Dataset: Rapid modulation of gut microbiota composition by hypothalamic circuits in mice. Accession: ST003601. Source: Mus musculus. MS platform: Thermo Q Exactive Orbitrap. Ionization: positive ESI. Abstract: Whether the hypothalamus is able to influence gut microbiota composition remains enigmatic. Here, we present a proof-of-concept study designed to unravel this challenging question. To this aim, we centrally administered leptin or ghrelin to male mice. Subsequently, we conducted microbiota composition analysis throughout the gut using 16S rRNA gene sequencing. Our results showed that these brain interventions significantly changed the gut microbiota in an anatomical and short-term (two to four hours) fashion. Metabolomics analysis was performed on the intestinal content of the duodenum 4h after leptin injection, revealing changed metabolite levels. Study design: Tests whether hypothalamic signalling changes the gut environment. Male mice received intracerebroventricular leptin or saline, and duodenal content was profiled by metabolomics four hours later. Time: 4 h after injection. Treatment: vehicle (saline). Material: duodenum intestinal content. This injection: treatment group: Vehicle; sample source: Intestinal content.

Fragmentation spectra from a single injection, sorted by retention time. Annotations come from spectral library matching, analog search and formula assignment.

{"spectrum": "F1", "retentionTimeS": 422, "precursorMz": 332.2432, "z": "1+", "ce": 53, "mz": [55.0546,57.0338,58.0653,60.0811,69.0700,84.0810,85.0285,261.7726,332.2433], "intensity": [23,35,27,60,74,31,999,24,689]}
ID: acylcarnitine; CAR 10:0;O; C17H33NO5; [M+H]+. The places of the oxygens and of any double bond are not determined.
Peak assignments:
- 60.0811 C3H10N+
- 69.0700 C5H9+
- 85.0285 C4H5O2+
- 332.2433 precursor

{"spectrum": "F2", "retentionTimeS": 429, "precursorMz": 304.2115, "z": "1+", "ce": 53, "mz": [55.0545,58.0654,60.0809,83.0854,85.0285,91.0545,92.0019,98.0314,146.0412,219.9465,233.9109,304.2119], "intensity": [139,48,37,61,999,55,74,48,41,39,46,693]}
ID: Lipid: CAR 8:0;O (C15H29NO5, [M+H]+).
Peak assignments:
- 55.0545 C4H7+
- 58.0654 C3H8N+
- 83.0854 C6H11+
- 85.0285 C4H5O2+
- 91.0545 C7H7+
- 304.2119 precursor

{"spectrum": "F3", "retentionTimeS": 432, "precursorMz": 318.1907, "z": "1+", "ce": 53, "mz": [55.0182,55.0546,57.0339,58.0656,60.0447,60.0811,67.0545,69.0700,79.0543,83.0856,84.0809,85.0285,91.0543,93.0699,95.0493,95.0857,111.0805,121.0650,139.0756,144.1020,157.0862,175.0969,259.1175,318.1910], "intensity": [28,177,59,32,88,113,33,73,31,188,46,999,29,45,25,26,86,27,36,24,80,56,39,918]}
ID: Level 3: CAR 8:1;O2 | C15H27NO6 | [M+H]+.
Peak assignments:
- 55.0546 C4H7+
- 57.0339 C3H5O+
- 60.0447 C2H6NO+
- 60.0811 C3H10N+
- 69.0700 C5H9+
- 83.0856 C6H11+
- 84.0809 C5H10N+
- 85.0285 C4H5O2+
- 93.0699 C7H9+
- 111.0805 C7H11O+
- 157.0862 C8H13O3+
- 175.0969 C8H15O4+
- 318.1910 precursor

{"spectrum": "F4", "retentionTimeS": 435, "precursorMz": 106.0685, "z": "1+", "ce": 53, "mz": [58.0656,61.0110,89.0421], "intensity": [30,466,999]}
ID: The ion is C4H12NS+. Likely class: Thioethers. Confidence 1.00.
Peak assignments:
- 61.0110 C2H5S+ loss of C2H7N
- 89.0421 C4H9S+ loss of NH3

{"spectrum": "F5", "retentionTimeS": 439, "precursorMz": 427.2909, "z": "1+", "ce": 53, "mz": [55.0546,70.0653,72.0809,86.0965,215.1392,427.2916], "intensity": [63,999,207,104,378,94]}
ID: Ion C21H39N4O5+, likely [M+H]+ of C21H38N4O5; structure open. Confidence 0.98.
Peak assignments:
- 55.0546 C4H7+
- 70.0653 C4H8N+
- 72.0809 C4H10N+
- 86.0965 C5H12N+
- 215.1392 C10H19N2O3+
- 427.2916 precursor
Ranked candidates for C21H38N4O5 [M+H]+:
- CC(C)CC(NC(=O)C(N)C(C)C)C(=O)N1CCCC1C(=O)NC(C(=O)O)C(C)C 0.15
- CCC(C)C(NC(=O)C(N)C(C)C)C(=O)N1CCCC1C(=O)NC(C(=O)O)C(C)C (in silico) 0.07
- not listed 0.78

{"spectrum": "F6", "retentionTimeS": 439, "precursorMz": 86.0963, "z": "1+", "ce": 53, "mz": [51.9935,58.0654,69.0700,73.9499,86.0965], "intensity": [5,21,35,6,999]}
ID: The ion is C5H12N+. May be an in-source fragment. Confidence 0.99.
Peak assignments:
- 58.0654 C3H8N+ loss of C2H4
- 69.0700 C5H9+ loss of NH3
- 86.0965 precursor

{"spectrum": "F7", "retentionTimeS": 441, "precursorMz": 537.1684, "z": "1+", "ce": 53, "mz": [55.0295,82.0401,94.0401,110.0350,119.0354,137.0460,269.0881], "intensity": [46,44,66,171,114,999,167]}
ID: The ion is C20H25N8O10+. Likely class: Purine nucleosides. Confidence 1.00.
Peak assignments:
- 55.0295 C2H3N2+
- 82.0401 C3H4N3+
- 94.0401 C4H4N3+
- 110.0350 C4H4N3O+
- 119.0354 C5H3N4+
- 137.0460 C5H5N4O+
- 269.0881 C10H13N4O5+
Ranked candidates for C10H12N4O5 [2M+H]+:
- Inosine, O=c1nc[nH]c2c1ncn2C1OC(CO)C(O)C1O 0.30
- not listed 0.70

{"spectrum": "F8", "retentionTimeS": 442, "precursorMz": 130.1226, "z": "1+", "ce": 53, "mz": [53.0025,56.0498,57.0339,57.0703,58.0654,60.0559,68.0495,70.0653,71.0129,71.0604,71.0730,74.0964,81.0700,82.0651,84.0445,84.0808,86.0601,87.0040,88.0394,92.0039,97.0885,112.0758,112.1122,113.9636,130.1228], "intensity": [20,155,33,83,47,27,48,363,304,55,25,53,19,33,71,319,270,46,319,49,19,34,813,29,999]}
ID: Ion C7H16NO+, likely [M+H]+ of C7H15NO; structure open. Confidence 0.98.
Peak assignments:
- 56.0498 C3H6N+ loss of C4H10O
- 57.0339 C3H5O+ loss of C4H11N
- 57.0703 C4H9+ loss of C3H7NO
- 58.0654 C3H8N+ loss of C4H8O
- 68.0495 C4H6N+ loss of C3H10O
- 70.0653 C4H8N+ loss of C3H8O
- 74.0964 C4H12N+ loss of C3H4O
- 82.0651 C5H8N+ loss of C2H8O
- 84.0808 C5H10N+ loss of C2H6O
- 86.0601 C4H8NO+ loss of C3H8
- 112.1122 C7H14N+ loss of H2O
- 130.1228 precursor

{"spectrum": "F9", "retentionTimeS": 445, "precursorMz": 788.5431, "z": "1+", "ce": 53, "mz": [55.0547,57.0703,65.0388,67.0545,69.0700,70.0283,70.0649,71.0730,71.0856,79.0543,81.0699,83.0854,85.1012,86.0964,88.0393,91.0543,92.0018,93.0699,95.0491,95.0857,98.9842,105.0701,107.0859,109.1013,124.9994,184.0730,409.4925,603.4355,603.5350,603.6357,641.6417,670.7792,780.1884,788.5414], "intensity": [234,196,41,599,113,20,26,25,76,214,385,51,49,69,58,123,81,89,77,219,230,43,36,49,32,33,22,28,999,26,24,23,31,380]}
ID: Fragments are those of a phosphatidylserine. Mass fits PS 36:2, C42H78NO10P, as [M+H]+.
Peak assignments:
- 55.0547 C4H7+
- 57.0703 C4H9+
- 65.0388 C5H5+
- 67.0545 C5H7+
- 69.0700 C5H9+
- 71.0856 C5H11+
- 79.0543 C6H7+
- 81.0699 C6H9+
- 83.0854 C6H11+
- 85.1012 C6H13+
- 88.0393 C3H6NO2+
- 91.0543 C7H7+
- 93.0699 C7H9+
- 95.0491 C6H7O+
- 95.0857 C7H11+
- 98.9842 H4O4P+
- 105.0701 C8H9+
- 109.1013 C8H13+
- 603.5350 C39H71O4+
- 788.5414 precursor

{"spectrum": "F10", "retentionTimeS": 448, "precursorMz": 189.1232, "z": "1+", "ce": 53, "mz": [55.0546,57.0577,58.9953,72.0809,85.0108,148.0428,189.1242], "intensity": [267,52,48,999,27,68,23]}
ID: Ion C8H17N2O3+, likely [M+H]+ of C8H16N2O3; structure open. Confidence 0.99.
Peak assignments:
- 55.0546 C4H7+
- 72.0809 C4H10N+
- 189.1242 precursor
Ranked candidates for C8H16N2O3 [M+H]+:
- Val-L-Ala, CC(NC(=O)C(N)C(C)C)C(=O)O 0.37
- not listed 0.63

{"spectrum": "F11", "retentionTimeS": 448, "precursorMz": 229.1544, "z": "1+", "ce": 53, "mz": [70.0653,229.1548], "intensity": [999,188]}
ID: The ion is C11H21N2O3+. Confidence 0.93.
Peak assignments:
- 70.0653 C4H8N+
- 229.1548 precursor

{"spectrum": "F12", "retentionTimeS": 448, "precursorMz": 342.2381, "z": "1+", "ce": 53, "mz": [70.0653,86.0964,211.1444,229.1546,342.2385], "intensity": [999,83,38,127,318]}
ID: C17H31N3O4, seen as [M+H]+. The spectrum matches diprotin A, CCC(C)C(N)C(=O)N1CCCC1C(=O)NC(C(=O)O)C(C)CC (MSI level 2). A positional isomer or stereoisomer could give the same spectrum.
Peak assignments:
- 70.0653 C4H8N+
- 86.0964 C5H12N+
- 211.1444 C11H19N2O2+
- 229.1546 C11H21N2O3+
- 342.2385 precursor
